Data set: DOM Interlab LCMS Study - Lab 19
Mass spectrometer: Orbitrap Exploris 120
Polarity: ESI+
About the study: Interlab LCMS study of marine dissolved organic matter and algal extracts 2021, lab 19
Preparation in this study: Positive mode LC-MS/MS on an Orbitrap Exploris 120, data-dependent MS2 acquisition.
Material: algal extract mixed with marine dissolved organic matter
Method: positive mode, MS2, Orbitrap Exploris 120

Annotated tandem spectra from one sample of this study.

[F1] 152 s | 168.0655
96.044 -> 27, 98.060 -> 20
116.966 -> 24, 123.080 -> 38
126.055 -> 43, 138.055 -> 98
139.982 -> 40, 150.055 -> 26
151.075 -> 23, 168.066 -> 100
The ion is C8H10NO3+.
Peak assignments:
168.066 C8H10NO3+ (precursor)
150.055 C8H8NO2+ (loss of H2O)
138.055 C7H8NO2+ (loss of CH2O)
126.055 C6H8NO2+ (loss of C2H2O)
98.060 C5H8NO+ (loss of C3H2O2)
96.044 C5H6NO+ (loss of C3H4O2)

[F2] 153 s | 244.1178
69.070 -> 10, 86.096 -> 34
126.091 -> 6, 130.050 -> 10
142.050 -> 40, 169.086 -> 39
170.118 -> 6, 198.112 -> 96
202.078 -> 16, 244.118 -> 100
The ion is C11H18NO5+. Likely class: Carboxylic acids and derivatives.
Peak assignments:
244.118 C11H18NO5+ (precursor)
198.112 C10H16NO3+ (loss of CH2O2)
170.118 C9H16NO2+ (loss of C2H2O3)
169.086 C9H13O3+ (loss of C2H5NO2)
142.050 C6H8NO3+
130.050 C5H8NO3+
126.091 C7H12NO+
86.096 C5H12N+
69.070 C5H9+

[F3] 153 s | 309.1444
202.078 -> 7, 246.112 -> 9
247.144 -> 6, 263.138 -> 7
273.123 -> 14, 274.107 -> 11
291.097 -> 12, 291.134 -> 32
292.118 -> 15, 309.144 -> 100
The ion is C15H21N2O5+.
Peak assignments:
309.144 C15H21N2O5+ (precursor)
292.118 C15H18NO5+ (loss of NH3)
291.134 C15H19N2O4+ (loss of H2O)
274.107 C15H16NO4+ (loss of H2O + NH3)
273.123 C15H17N2O3+ (loss of 2 H2O)
263.138 C14H19N2O3+ (loss of CH2O2)
247.144 C14H19N2O2+ (loss of CH2O3)
246.112 C14H16NO3+ (loss of CH5NO2)

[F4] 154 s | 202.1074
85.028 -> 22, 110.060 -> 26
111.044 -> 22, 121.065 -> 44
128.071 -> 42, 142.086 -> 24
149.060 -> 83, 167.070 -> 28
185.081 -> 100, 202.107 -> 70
The ion is C9H16NO4+.
Peak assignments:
202.107 C9H16NO4+ (precursor)
185.081 C9H13O4+ (loss of NH3)
167.070 C9H11O3+ (loss of H2O + NH3)
149.060 C9H9O2+ (loss of 2 H2O + NH3)
142.086 C7H12NO2+ (loss of C2H4O2)
128.071 C6H10NO2+ (loss of C3H6O2)
121.065 C8H9O+ (loss of CH7NO3)
111.044 C6H7O2+ (loss of C3H9NO2)
110.060 C6H8NO+ (loss of C3H8O3)
85.028 C4H5O2+

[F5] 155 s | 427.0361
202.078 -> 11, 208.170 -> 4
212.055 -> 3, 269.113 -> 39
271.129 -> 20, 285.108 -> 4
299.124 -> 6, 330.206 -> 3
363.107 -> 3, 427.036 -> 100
No annotation.

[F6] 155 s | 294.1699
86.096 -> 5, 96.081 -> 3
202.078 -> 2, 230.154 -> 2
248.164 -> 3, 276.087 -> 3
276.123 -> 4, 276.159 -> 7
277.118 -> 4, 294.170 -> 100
The ion is C16H24NO4+.
Peak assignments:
294.170 C16H24NO4+ (precursor)
276.159 C16H22NO3+ (loss of H2O)
248.164 C15H22NO2+ (loss of CH2O2)
230.154 C15H20NO+ (loss of CH2O2 + H2O)
96.081 C6H10N+
86.096 C5H12N+

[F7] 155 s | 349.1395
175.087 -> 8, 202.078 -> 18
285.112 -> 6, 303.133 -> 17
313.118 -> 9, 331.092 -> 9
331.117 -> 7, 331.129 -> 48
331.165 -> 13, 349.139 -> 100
The ion is C17H21N2O6+.
Peak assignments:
349.139 C17H21N2O6+ (precursor)
331.129 C17H19N2O5+ (loss of H2O)
313.118 C17H17N2O4+ (loss of 2 H2O)
303.133 C16H19N2O4+ (loss of CH2O2)
175.087 C10H11N2O+

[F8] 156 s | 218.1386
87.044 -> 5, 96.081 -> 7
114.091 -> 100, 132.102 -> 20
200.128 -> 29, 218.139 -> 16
The ion is C10H20NO4+.
Peak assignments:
218.139 C10H20NO4+ (precursor)
200.128 C10H18NO3+ (loss of H2O)
132.102 C6H14NO2+ (loss of C4H6O2)
114.091 C6H12NO+
96.081 C6H10N+
87.044 C4H7O2+

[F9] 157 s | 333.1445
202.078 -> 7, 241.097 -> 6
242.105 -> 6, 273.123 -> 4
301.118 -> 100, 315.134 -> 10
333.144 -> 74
Ion C17H21N2O5+, likely [M+H]+ of C17H20N2O5; structure open.
Peak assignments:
333.144 C17H21N2O5+ (precursor)
315.134 C17H19N2O4+ (loss of H2O)
301.118 C16H17N2O4+ (loss of CH4O)
273.123 C15H17N2O3+ (loss of C2H4O2)
241.097 C14H13N2O2+ (loss of C3H8O3)

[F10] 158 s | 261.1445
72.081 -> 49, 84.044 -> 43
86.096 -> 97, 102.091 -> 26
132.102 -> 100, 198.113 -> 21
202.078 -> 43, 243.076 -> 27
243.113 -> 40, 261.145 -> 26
Ion C11H21N2O5+, likely [M+H]+ of C11H20N2O5; structure open. Likely class: Carboxylic acids and derivatives.
Peak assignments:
261.145 C11H21N2O5+ (precursor)
198.113 C10H16NO3+ (loss of CH5NO2)
132.102 C6H14NO2+
102.091 C5H12NO+
86.096 C5H12N+
84.044 C4H6NO+
72.081 C4H10N+

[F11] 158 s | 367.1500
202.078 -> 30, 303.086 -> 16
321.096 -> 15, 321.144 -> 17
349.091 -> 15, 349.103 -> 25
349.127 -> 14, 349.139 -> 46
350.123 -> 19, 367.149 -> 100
The ion is C17H23N2O7+.
Peak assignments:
367.149 C17H23N2O7+ (precursor)
350.123 C17H20NO7+ (loss of NH3)
349.139 C17H21N2O6+ (loss of H2O)
321.144 C16H21N2O5+ (loss of CH2O2)
321.096 C16H17O7+ (loss of CH6N2)
303.086 C16H15O6+ (loss of CH8N2O)

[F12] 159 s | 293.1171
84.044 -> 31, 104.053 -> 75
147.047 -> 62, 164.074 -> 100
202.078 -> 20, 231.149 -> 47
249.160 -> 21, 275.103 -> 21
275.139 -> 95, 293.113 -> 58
Ion C11H21N2O5S+, likely [M+H]+ of C11H20N2O5S; structure open. Likely class: Carboxylic acids and derivatives.
Peak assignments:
293.113 C11H21N2O5S+ (precursor)
164.074 C6H14NO2S+
147.047 C6H11O2S+
104.053 C4H10NS+
84.044 C4H6NO+
Chance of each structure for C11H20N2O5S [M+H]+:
COC(=O)C(CCSC)NC(=O)CCC(N)C(=O)O (in silico) (16%)
other (84%)

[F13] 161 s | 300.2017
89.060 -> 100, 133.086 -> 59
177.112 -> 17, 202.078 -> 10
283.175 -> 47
[M+NH4]+ of C12H26O7: Hexaethylene glycol, OCCOCCOCCOCCOCCOCCO. Likely class: Organooxygen compounds.
Peak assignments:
283.175 C12H27O7+ (loss of NH3)
133.086 C6H13O3+ (piece *CCOCCOCCO)
89.060 C4H9O2+ (piece *CCOCCO)
Chance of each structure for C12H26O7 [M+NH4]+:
Hexaethylene glycol, OCCOCCOCCOCCOCCOCCO (94%)
other (6%)

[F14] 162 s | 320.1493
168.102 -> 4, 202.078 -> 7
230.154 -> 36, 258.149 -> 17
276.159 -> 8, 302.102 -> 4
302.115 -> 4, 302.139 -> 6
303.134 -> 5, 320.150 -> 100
Ion C17H22NO5+, likely [M+H]+ of C17H21NO5; structure open.
Peak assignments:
320.150 C17H22NO5+ (precursor)
302.139 C17H20NO4+ (loss of H2O)
276.159 C16H22NO3+ (loss of CO2)
258.149 C16H20NO2+ (loss of CH2O3)
230.154 C15H20NO+ (loss of C2H2O4)
168.102 C9H14NO2+

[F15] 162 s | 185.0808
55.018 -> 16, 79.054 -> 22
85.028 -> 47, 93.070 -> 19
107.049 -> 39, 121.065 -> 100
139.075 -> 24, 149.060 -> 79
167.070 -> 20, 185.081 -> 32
The ion is C9H13O4+.
Peak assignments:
185.081 C9H13O4+ (precursor)
167.070 C9H11O3+ (loss of H2O)
149.060 C9H9O2+ (loss of 2 H2O)
139.075 C8H11O2+ (loss of CH2O2)
121.065 C8H9O+ (loss of CH2O2 + H2O)
107.049 C7H7O+ (loss of C2H6O3)
93.070 C7H9+ (loss of C2H4O4)
85.028 C4H5O2+
79.054 C6H7+
55.018 C3H3O+

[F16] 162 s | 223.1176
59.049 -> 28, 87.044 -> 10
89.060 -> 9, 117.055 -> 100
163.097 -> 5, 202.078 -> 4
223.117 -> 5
Ion C9H19O6+, likely [M+H]+ of C9H18O6; structure open.
Peak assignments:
223.117 C9H19O6+ (precursor)
163.097 C7H15O4+ (loss of C2H4O2)
117.055 C5H9O3+
89.060 C4H9O2+
87.044 C4H7O2+
59.049 C3H7O+
Chance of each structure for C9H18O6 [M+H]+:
methyl 2-[2-[2-(2-hydroxyethoxy)ethoxy]ethoxy]acetate, COC(=O)COCCOCCOCCO (22%)
2-[2-(2-hydroxyethoxy)ethoxy]ethyl 2-methoxyacetate, COCC(=O)OCCOCCOCCO (12%)
other (66%)

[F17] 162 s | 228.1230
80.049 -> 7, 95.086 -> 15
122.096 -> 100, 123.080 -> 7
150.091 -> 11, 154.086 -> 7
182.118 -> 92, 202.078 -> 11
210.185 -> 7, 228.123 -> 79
Ion C11H18NO4+, likely [M+H]+ of C11H17NO4; structure open. Likely class: Carboxylic acids and derivatives.
Peak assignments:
228.123 C11H18NO4+ (precursor)
182.118 C10H16NO2+ (loss of CH2O2)
154.086 C8H12NO2+ (loss of C3H6O2)
150.091 C9H12NO+ (loss of C2H6O3)
122.096 C8H12N+
95.086 C7H11+
80.049 C5H6N+
Chance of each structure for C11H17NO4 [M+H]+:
C=C(C)C1CNC(C(=O)O)C1CC(=O)OC (in silico) (15%)
other (85%)

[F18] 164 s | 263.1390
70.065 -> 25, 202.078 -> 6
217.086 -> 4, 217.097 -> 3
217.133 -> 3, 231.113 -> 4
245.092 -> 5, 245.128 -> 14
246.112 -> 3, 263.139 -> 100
Tentative composition C14H19N2O3+.
Peak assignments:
263.139 C14H19N2O3+ (precursor)
246.112 C14H16NO3+ (loss of NH3)
245.128 C14H17N2O2+ (loss of H2O)
231.113 C13H15N2O2+ (loss of CH4O)
217.133 C13H17N2O+ (loss of CH2O2)
217.097 C12H13N2O2+ (loss of C2H6O)
217.086 C13H13O3+ (loss of CH6N2)
70.065 C4H8N+

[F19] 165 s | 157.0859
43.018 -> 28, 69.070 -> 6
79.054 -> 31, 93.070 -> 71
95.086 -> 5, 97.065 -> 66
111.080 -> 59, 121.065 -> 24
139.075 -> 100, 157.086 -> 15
The ion is C8H13O3+.
Peak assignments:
157.086 C8H13O3+ (precursor)
139.075 C8H11O2+ (loss of H2O)
121.065 C8H9O+ (loss of 2 H2O)
111.080 C7H11O+ (loss of CH2O2)
97.065 C6H9O+ (loss of C2H4O2)
95.086 C7H11+ (loss of CH2O3)
93.070 C7H9+ (loss of CH2O2 + H2O)
79.054 C6H7+ (loss of C2H6O3)
69.070 C5H9+ (loss of C3H4O3)
43.018 C2H3O+

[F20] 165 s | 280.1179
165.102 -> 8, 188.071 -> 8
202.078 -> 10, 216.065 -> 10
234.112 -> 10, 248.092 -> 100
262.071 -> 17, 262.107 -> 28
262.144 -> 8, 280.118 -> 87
The ion is C14H18NO5+.
Peak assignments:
280.118 C14H18NO5+ (precursor)
262.107 C14H16NO4+ (loss of H2O)
248.092 C13H14NO4+ (loss of CH4O)
234.112 C13H16NO3+ (loss of CH2O2)
216.065 C12H10NO3+ (loss of C2H8O2)
188.071 C11H10NO2+ (loss of C3H8O3)

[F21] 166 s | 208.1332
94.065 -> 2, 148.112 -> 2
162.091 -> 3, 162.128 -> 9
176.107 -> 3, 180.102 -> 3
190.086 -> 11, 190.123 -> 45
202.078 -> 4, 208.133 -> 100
The ion is C12H18NO2+.
Peak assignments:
208.133 C12H18NO2+ (precursor)
190.123 C12H16NO+ (loss of H2O)
180.102 C10H14NO2+ (loss of C2H4)
176.107 C11H14NO+ (loss of CH4O)
162.128 C11H16N+ (loss of CH2O2)
162.091 C10H12NO+ (loss of C2H6O)
148.112 C10H14N+ (loss of C2H4O2)
94.065 C6H8N+

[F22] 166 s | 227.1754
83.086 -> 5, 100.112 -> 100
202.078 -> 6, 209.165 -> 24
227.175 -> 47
The ion is C12H23N2O2+.
Peak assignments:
227.175 C12H23N2O2+ (precursor)
209.165 C12H21N2O+ (loss of H2O)
100.112 C6H14N+
83.086 C6H11+

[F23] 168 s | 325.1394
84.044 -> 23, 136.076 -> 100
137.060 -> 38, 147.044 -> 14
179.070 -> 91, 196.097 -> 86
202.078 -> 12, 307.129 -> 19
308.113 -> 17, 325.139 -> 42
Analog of Glutamyltyrosine (NC(CCC(=O)NC(Cc1ccc(O)cc1)C(=O)O)C(=O)O); mass difference +14.0157, +CH2. Ion C15H21N2O6+, neutral C15H20N2O6. Most simply one more CH2 (methylated form or homolog), position undetermined. The link is tentative.
Peak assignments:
325.139 C15H21N2O6+ (precursor)
308.113 C15H18NO6+ (loss of NH3)
307.129 C15H19N2O5+ (loss of H2O)
196.097 C10H14NO3+
179.070 C10H11O3+
147.044 C9H7O2+
137.060 C8H9O2+
136.076 C8H10NO+
84.044 C4H6NO+

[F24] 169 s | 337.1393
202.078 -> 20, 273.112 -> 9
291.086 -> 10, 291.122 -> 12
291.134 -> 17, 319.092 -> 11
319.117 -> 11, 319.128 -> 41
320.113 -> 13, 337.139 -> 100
Tentative composition C16H21N2O6+.
Peak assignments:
337.139 C16H21N2O6+ (precursor)
320.113 C16H18NO6+ (loss of NH3)
319.128 C16H19N2O5+ (loss of H2O)
291.134 C15H19N2O4+ (loss of CH2O2)
291.086 C15H15O6+ (loss of CH6N2)

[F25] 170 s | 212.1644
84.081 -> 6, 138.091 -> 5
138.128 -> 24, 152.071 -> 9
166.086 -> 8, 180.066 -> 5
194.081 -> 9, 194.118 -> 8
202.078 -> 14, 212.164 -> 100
The ion is C12H22NO2+.
Peak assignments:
212.164 C12H22NO2+ (precursor)
138.128 C9H16N+ (loss of C3H6O2)
138.091 C8H12NO+ (loss of C4H10O)
84.081 C5H10N+

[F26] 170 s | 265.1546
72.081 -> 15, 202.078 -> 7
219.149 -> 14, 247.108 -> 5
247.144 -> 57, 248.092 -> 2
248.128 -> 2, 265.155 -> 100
The ion is C14H21N2O3+.
Peak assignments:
265.155 C14H21N2O3+ (precursor)
248.128 C14H18NO3+ (loss of NH3)
247.144 C14H19N2O2+ (loss of H2O)
219.149 C13H19N2O+ (loss of CH2O2)
72.081 C4H10N+

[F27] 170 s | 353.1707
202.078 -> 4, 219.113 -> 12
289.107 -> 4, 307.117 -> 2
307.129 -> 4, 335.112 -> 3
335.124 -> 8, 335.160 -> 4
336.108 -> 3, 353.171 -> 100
The ion is C17H25N2O6+. This ion alone may not settle the call.
Peak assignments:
353.171 C17H25N2O6+ (precursor)
335.160 C17H23N2O5+ (loss of H2O)
307.129 C15H19N2O5+ (loss of C2H6O)
307.117 C16H19O6+ (loss of CH6N2)
289.107 C16H17O5+ (loss of CH8N2O)
219.113 C12H15N2O2+

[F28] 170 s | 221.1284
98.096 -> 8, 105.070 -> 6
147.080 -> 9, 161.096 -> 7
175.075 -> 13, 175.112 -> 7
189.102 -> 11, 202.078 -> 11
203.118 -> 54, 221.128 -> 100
Ion C12H17N2O2+, likely [M+H]+ of C12H16N2O2; structure open.
Peak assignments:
221.128 C12H17N2O2+ (precursor)
203.118 C12H15N2O+ (loss of H2O)
189.102 C11H13N2O+ (loss of CH4O)
175.075 C11H11O2+ (loss of CH6N2)
161.096 C11H13O+ (loss of CH4N2O)
147.080 C10H11O+ (loss of C2H6N2O)
105.070 C8H9+
98.096 C6H12N+

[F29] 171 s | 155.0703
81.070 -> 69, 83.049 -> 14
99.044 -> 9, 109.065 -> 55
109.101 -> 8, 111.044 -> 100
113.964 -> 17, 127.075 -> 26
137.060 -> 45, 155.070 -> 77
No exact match. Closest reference: Monomethyl glutaric acid, COC(=O)CCCC(=O)O ([M+H-H2O]+ 129.0546), shifted by +26.0157 (+C2H2). Ion formula C8H11O3+. The formula is firmer than the structure.
Peak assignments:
155.070 C8H11O3+ (precursor)
137.060 C8H9O2+ (loss of H2O)
111.044 C6H7O2+ (loss of C2H4O)
109.065 C7H9O+ (loss of CH2O2)
99.044 C5H7O2+ (loss of C3H4O)
83.049 C5H7O+ (loss of C3H4O2)
81.070 C6H9+ (loss of C2H2O3)

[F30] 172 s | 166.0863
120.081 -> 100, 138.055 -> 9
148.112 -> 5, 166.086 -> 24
The ion is C9H12NO2+. Likely class: Carboxylic acids and derivatives.
Peak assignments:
166.086 C9H12NO2+ (precursor)
138.055 C7H8NO2+ (loss of C2H4)
120.081 C8H10N+ (loss of CH2O2)

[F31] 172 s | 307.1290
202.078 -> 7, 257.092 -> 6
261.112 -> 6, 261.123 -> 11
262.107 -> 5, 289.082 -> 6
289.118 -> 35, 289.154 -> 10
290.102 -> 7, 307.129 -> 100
The ion is C15H19N2O5+.
Peak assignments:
307.129 C15H19N2O5+ (precursor)
290.102 C15H16NO5+ (loss of NH3)
289.118 C15H17N2O4+ (loss of H2O)
262.107 C14H16NO4+ (loss of CH3NO)
261.123 C14H17N2O3+ (loss of CH2O2)
257.092 C14H13N2O3+ (loss of CH6O2)

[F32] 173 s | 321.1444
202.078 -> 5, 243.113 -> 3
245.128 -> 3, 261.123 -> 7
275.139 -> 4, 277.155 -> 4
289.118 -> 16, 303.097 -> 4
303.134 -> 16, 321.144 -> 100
The ion is C16H21N2O5+.
Peak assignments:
321.144 C16H21N2O5+ (precursor)
303.134 C16H19N2O4+ (loss of H2O)
289.118 C15H17N2O4+ (loss of CH4O)
277.155 C15H21N2O3+ (loss of CO2)
275.139 C15H19N2O3+ (loss of CH2O2)
261.123 C14H17N2O3+ (loss of C2H4O2)
245.128 C14H17N2O2+ (loss of C2H4O3)
243.113 C14H15N2O2+ (loss of C2H6O3)

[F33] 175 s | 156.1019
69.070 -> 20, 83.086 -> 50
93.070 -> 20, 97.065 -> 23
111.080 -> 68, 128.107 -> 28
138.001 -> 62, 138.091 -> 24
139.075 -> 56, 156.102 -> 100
The ion is C8H14NO2+.
Peak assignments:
156.102 C8H14NO2+ (precursor)
139.075 C8H11O2+ (loss of NH3)
138.091 C8H12NO+ (loss of H2O)
128.107 C7H14NO+ (loss of CO)
111.080 C7H11O+ (loss of CH3NO)
97.065 C6H9O+ (loss of C2H5NO)
93.070 C7H9+ (loss of CH5NO2)
83.086 C6H11+ (loss of C2H3NO2)
69.070 C5H9+ (loss of C3H5NO2)

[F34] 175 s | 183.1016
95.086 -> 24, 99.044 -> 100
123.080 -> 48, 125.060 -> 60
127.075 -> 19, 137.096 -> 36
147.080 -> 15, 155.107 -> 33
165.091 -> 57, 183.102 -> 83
The ion is C10H15O3+.
Peak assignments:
183.102 C10H15O3+ (precursor)
165.091 C10H13O2+ (loss of H2O)
155.107 C9H15O2+ (loss of CO)
147.080 C10H11O+ (loss of 2 H2O)
127.075 C7H11O2+ (loss of C3H4O)
125.060 C7H9O2+ (loss of C3H6O)
99.044 C5H7O2+ (loss of C5H8O)
95.086 C7H11+ (loss of C3H4O3)

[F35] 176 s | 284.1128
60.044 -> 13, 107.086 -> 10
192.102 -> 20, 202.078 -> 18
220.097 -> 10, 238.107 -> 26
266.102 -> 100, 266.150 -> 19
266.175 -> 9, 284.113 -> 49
The ion is C13H18NO6+.
Peak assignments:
284.113 C13H18NO6+ (precursor)
266.102 C13H16NO5+ (loss of H2O)
238.107 C12H16NO4+ (loss of CH2O2)
220.097 C12H14NO3+ (loss of CH2O2 + H2O)
192.102 C11H14NO2+ (loss of C2H4O4)
107.086 C8H11+
60.044 C2H6NO+

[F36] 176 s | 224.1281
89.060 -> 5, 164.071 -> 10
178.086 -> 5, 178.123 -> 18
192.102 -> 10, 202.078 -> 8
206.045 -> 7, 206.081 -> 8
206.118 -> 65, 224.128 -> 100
The ion is C12H18NO3+.
Peak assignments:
224.128 C12H18NO3+ (precursor)
206.118 C12H16NO2+ (loss of H2O)
192.102 C11H14NO2+ (loss of CH4O)
178.123 C11H16NO+ (loss of CH2O2)
178.086 C10H12NO2+ (loss of C2H6O)
164.071 C9H10NO2+ (loss of C3H8O)

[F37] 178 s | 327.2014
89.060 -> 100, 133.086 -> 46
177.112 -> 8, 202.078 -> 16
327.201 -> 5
[M+H]+ of C14H30O8: heptaethylene glycol, OCCOCCOCCOCCOCCOCCOCCO. Likely class: Organooxygen compounds.
Peak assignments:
327.201 C14H31O8+ (precursor)
177.112 C8H17O4+ (piece *CCOCCOCCOCCO)
133.086 C6H13O3+ (piece *CCOCCOCCO)
89.060 C4H9O2+ (piece *CCOCCO)
Chance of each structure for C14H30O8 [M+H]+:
heptaethylene glycol, OCCOCCOCCOCCOCCOCCOCCO (97%)
other (3%)

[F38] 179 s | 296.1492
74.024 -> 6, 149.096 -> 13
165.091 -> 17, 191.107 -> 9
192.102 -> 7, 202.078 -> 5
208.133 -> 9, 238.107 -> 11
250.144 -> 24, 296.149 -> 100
Ion C15H22NO5+, likely [M+H]+ of C15H21NO5; structure open.
Peak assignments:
296.149 C15H22NO5+ (precursor)
250.144 C14H20NO3+ (loss of CH2O2)
238.107 C12H16NO4+ (loss of C3H6O)
208.133 C12H18NO2+ (loss of C3H4O3)
192.102 C11H14NO2+
191.107 C12H15O2+
165.091 C10H13O2+
149.096 C10H13O+
74.024 C2H4NO2+
